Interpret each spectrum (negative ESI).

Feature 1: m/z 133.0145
- [59.014,59]
- [71.014,367] C3H3O2- loss of CH2O3
- [72.993,81] C2HO3- loss of C2H4O2
- [83.930,29]
- [87.009,50] C3H3O3- loss of CH2O2
- [87.046,42]
- [89.025,79] C3H5O3- loss of CO2
- [115.004,999] C4H3O4- loss of H2O
- [133.015,341] C4H5O5- precursor
-> Malic acid, C4H6O5, [M-H]-, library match (level 2). SMILES O=C(O)CC(O)C(=O)O. It comes off at 17.7 min. Collision energy 40.

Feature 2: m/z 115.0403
- [51.903,91]
- [53.075,96]
- [69.072,102]
- [70.035,95]
- [71.014,670] C3H3O2- loss of C2H4O
- [71.050,999] C4H7O- loss of CO2
- [73.041,130]
- [97.030,119] C5H5O2- loss of H2O
- [100.058,109]
- [115.040,728] C5H7O3- precursor
-> Composition C5H7O3-; not identified further. It comes off at 17.7 min. Collision energy 40.

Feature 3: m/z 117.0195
- [59.014,205] C2H3O2- loss of C2H2O2
- [73.030,999] C3H5O2- loss of CO2
- [78.982,53]
- [99.009,93] C4H3O3- loss of H2O
- [99.926,312]
- [117.020,336] C4H5O4- precursor
-> Composition C4H5O4-; not identified further. It comes off at 17.8 min. Collision energy 40.

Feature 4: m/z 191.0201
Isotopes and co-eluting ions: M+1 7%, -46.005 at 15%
- [57.034,54] C3H5O- loss of C3H2O6
- [59.014,205] C2H3O2- acetate or sugar cross-ring ion
- [85.030,331] C4H5O2- loss of C2H2O5
- [87.009,525] C3H3O3- loss of C3H4O4
- [111.009,999] C5H3O3- loss of CH4O4
- [129.020,84] C5H5O4- loss of CH2O3
- [173.046,30]
- [191.020,58] C6H7O7- precursor
-> [M-H]- of Citric acid (C6H8O7); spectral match. O=C(O)CC(O)(CC(=O)O)C(=O)O Isomers are not excluded. It comes off at 17.8 min. Collision energy 40.

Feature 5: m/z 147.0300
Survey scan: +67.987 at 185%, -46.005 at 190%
- [57.034,142] C3H5O- loss of C2H2O4
- [59.014,87] C2H3O2- acetate or sugar cross-ring ion
- [61.988,212]
- [76.970,152]
- [85.030,559] C4H5O2- loss of CH2O3
- [87.009,999] C3H3O3- loss of C2H4O2
- [129.020,280] C5H5O4- loss of H2O
- [144.997,142]
- [147.030,532] C5H7O5- precursor
-> Level 2: Citramalic acid | C5H8O5 | [M-H]- | CC(O)(CC(=O)O)C(=O)O A positional isomer or stereoisomer could give the same spectrum. It comes off at 17.8 min. Collision energy 40.

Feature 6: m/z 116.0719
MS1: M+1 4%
- [59.014,25] C2H3O2- loss of C3H7N
- [72.046,17] C3H6NO- loss of C2H4O
- [73.030,86] C3H5O2- loss of C2H5N
- [74.025,44] C2H4NO2- loss of C3H6
- [95.005,14]
- [98.025,22]
- [99.926,57]
- [100.952,12]
- [116.072,999] C5H10NO2- precursor
-> Composition C5H10NO2-; not identified further. Class: Carboxylic acids and derivatives. It comes off at 17.9 min. Collision energy 40.

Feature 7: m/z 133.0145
- [59.014,73]
- [71.014,438] C3H3O2- loss of CH2O3
- [72.022,31]
- [72.993,90] C2HO3- loss of C2H4O2
- [76.970,34]
- [85.044,27]
- [87.009,46] C3H3O3- loss of CH2O2
- [87.046,34]
- [89.025,50] C3H5O3- loss of CO2
- [115.004,999] C4H3O4- loss of H2O
- [126.129,30]
- [133.015,395] C4H5O5- precursor
-> Neutral formula C4H6O5 ([M-H]-); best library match Malic acid, SMILES O=C(O)CC(O)C(=O)O. Regioisomers cannot be ruled out by MS2. It comes off at 17.9 min. Collision energy 40.

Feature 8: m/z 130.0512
- [53.978,292]
- [88.041,999] C3H6NO2- loss of C2H2O
- [106.911,346]
-> Composition C5H8NO3-; not identified further. It comes off at 17.9 min. Collision energy 40.

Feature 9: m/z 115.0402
- [59.014,81] C2H3O2- loss of C3H4O
- [71.014,635] C3H3O2- loss of C2H4O
- [71.050,999] C4H7O- loss of CO2
- [73.089,85]
- [97.931,106]
- [115.040,898] C5H7O3- precursor
-> Composition C5H7O3-; not identified further. It comes off at 17.9 min. Collision energy 40.

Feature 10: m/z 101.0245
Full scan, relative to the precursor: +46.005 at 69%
- [57.035,137] C3H5O- loss of CO2
- [59.014,999] C2H3O2- loss of C2H2O
- [73.030,469] C3H5O2- loss of CO
- [73.886,57]
-> Composition C4H5O3-; not identified further. It comes off at 17.9 min. Collision energy 40.

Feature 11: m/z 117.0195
- [59.014,255] C2H3O2- loss of C2H2O2
- [73.030,999] C3H5O2- loss of CO2
- [99.009,65] C4H3O3- loss of H2O
- [99.926,368]
- [117.020,367] C4H5O4- precursor
-> Composition C4H5O4-; not identified further. It comes off at 18.0 min. Collision energy 40.

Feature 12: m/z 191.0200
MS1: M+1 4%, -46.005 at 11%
- [57.034,67] C3H5O- loss of C3H2O6
- [59.014,210] C2H3O2- acetate or sugar cross-ring ion
- [85.030,334] C4H5O2- loss of C2H2O5
- [87.009,512] C3H3O3- loss of C3H4O4
- [111.009,999] C5H3O3- loss of CH4O4
- [113.141,20]
- [119.072,20]
- [129.020,79] C5H5O4- loss of CH2O3
- [191.021,69] C6H7O7- precursor
-> Putatively Citric acid (C6H8O7, [M-H]-): O=C(O)CC(O)(CC(=O)O)C(=O)O. It comes off at 18.0 min. Collision energy 40.

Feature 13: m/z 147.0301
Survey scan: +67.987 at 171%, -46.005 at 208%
- [57.034,168] C3H5O- loss of C2H2O4
- [59.014,320] C2H3O2- loss of C3H4O3
- [61.988,472]
- [76.970,259]
- [79.011,126]
- [85.030,913] C4H5O2- loss of CH2O3
- [87.009,999] C3H3O3- loss of C2H4O2
- [94.959,120]
- [129.020,356] C5H5O4- loss of H2O
- [147.031,807] C5H7O5- precursor
-> Composition C5H7O5-; not identified further. Class: Fatty Acyls. It comes off at 18.0 min. Collision energy 40.

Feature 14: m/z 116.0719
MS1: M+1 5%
- [59.014,17] C2H3O2- loss of C3H7N
- [67.038,10]
- [72.046,17] C3H6NO- loss of C2H4O
- [73.030,90] C3H5O2- loss of C2H5N
- [74.025,46] C2H4NO2- loss of C3H6
- [89.015,20]
- [98.025,28]
- [99.009,16]
- [99.926,59]
- [116.072,999] C5H10NO2- precursor
-> Composition C5H10NO2-; not identified further. Class: Carboxylic acids and derivatives. It comes off at 18.1 min. Collision energy 40.

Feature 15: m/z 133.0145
- [59.014,114] C2H3O2- acetate or sugar cross-ring ion
- [71.014,467] C3H3O2- loss of CH2O3
- [72.993,80] C2HO3- loss of C2H4O2
- [76.074,34]
- [87.009,62] C3H3O3- loss of CH2O2
- [89.025,67] C3H5O3- loss of CO2
- [115.004,999] C4H3O4- loss of H2O
- [133.015,486] C4H5O5- precursor
-> Level 2: Malic acid | C4H6O5 | [M-H]- | O=C(O)CC(O)C(=O)O Isomers are not excluded. It comes off at 18.1 min. Collision energy 40.

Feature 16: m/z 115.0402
- [52.995,79]
- [59.014,137] C2H3O2- loss of C3H4O
- [71.014,688] C3H3O2- loss of C2H4O
- [71.050,999] C4H7O- loss of CO2
- [73.041,142]
- [97.030,121] C5H5O2- loss of H2O
- [115.040,753] C5H7O3- precursor
-> Composition C5H7O3-; not identified further. It comes off at 18.1 min. Collision energy 40.

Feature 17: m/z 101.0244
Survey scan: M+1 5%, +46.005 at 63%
- [53.918,63]
- [57.034,257] C3H5O- loss of CO2
- [59.014,999] C2H3O2- loss of C2H2O
- [68.012,64]
- [73.030,629] C3H5O2- loss of CO
- [75.020,66]
-> Composition C4H5O3-; not identified further. It comes off at 18.1 min. Collision energy 40.

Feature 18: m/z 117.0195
- [56.905,39]
- [59.014,160] C2H3O2- loss of C2H2O2
- [67.058,47]
- [73.030,999] C3H5O2- loss of CO2
- [91.955,38]
- [99.009,123] C4H3O3- loss of H2O
- [99.926,333]
- [117.020,358] C4H5O4- precursor
-> Composition C4H5O4-; not identified further. It comes off at 18.2 min. Collision energy 40.

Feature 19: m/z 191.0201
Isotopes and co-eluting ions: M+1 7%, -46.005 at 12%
- [57.034,46] C3H5O- loss of C3H2O6
- [59.014,241] C2H3O2- acetate or sugar cross-ring ion
- [71.050,39]
- [75.027,20]
- [85.030,339] C4H5O2- loss of C2H2O5
- [87.009,461] C3H3O3- loss of C3H4O4
- [111.009,999] C5H3O3- loss of CH4O4
- [125.147,21]
- [129.020,76] C5H5O4- loss of CH2O3
- [173.029,26]
- [191.020,52] C6H7O7- precursor
-> [M-H]-, C6H8O7, C(=O)(O)CC(O)(CC(=O)O)C(=O)O, Citric acid [level 2]. It comes off at 18.2 min. Collision energy 40.

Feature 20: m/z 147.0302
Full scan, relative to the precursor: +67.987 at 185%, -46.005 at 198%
- [57.034,212] C3H5O- loss of C2H2O4
- [59.014,181] C2H3O2- acetate or sugar cross-ring ion
- [61.988,315]
- [85.030,835] C4H5O2- loss of CH2O3
- [87.009,999] C3H3O3- loss of C2H4O2
- [129.020,332] C5H5O4- loss of H2O
- [141.859,111]
- [144.997,133]
- [147.030,656] C5H7O5- precursor
-> Putatively Citramalic acid (C5H8O5, [M-H]-): CC(O)(CC(=O)O)C(=O)O. It comes off at 18.2 min. Collision energy 40.

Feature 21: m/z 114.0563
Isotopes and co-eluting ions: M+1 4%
- [66.035,17] C4H4N- loss of CH4O2
- [71.014,39] C3H3O2- loss of C2H5N
- [71.050,20] C4H7O- loss of HNCO
- [114.056,999] C5H8NO2- precursor
-> Likely formula C5H9NO2 ([M-H]-, ion C5H8NO2-). It comes off at 18.2 min. Collision energy 40.
Candidates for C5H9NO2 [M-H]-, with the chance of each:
- 3-aminocyclobutane-1-carboxylic acid, NC1CC(C(=O)O)C1 (0.10)
- 4-methylazetidine-2-carboxylic acid, CC1CC(C(=O)O)N1 (0.05)
- none of these (0.85)

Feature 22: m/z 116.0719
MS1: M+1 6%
- [59.014,26] C2H3O2- loss of C3H7N
- [72.046,17] C3H6NO- loss of C2H4O
- [73.030,101] C3H5O2- loss of C2H5N
- [74.025,39] C2H4NO2- loss of C3H6
- [87.051,11]
- [99.926,30]
- [116.072,999] C5H10NO2- precursor
-> Composition C5H10NO2-; not identified further. It comes off at 18.3 min. Collision energy 40.

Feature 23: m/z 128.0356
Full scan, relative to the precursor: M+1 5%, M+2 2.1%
- [82.031,20] C4H4NO- loss of CH2O2
- [84.046,18] C4H6NO- loss of CO2
- [128.036,999] C5H6NO3- precursor
-> Composition C5H6NO3-; not identified further. Class: Carboxylic acids and derivatives. It comes off at 18.3 min. Collision energy 40.

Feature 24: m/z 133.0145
- [59.014,64]
- [71.014,460] C3H3O2- loss of CH2O3
- [72.993,77] C2HO3- loss of C2H4O2
- [87.009,38] C3H3O3- loss of CH2O2
- [87.046,45]
- [89.025,78] C3H5O3- loss of CO2
- [96.970,32]
- [115.004,999] C4H3O4- loss of H2O
- [133.015,446] C4H5O5- precursor
-> [M-H]-, C4H6O5, O=C(O)CC(O)C(=O)O, Malic acid [level 2] Regioisomers cannot be ruled out by MS2. It comes off at 18.3 min. Collision energy 40.

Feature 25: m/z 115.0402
- [59.014,104] C2H3O2- loss of C3H4O
- [71.014,612] C3H3O2- loss of C2H4O
- [71.050,999] C4H7O- loss of CO2
- [73.041,151]
- [74.025,116]
- [91.127,101]
- [97.029,288] C5H5O2- loss of H2O
- [115.040,775] C5H7O3- precursor
-> Composition C5H7O3-; not identified further. It comes off at 18.3 min. Collision energy 40.

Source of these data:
Source: Mus musculus
Acquired on: Thermo Q Exactive Plus Orbitrap
Run details: material: bone marrow-derived macrophages; genotype: wild type; treatment: untreated; chromatography: HILIC; XBridge Amide (100 x 4.6mm, 3.5um)
Study: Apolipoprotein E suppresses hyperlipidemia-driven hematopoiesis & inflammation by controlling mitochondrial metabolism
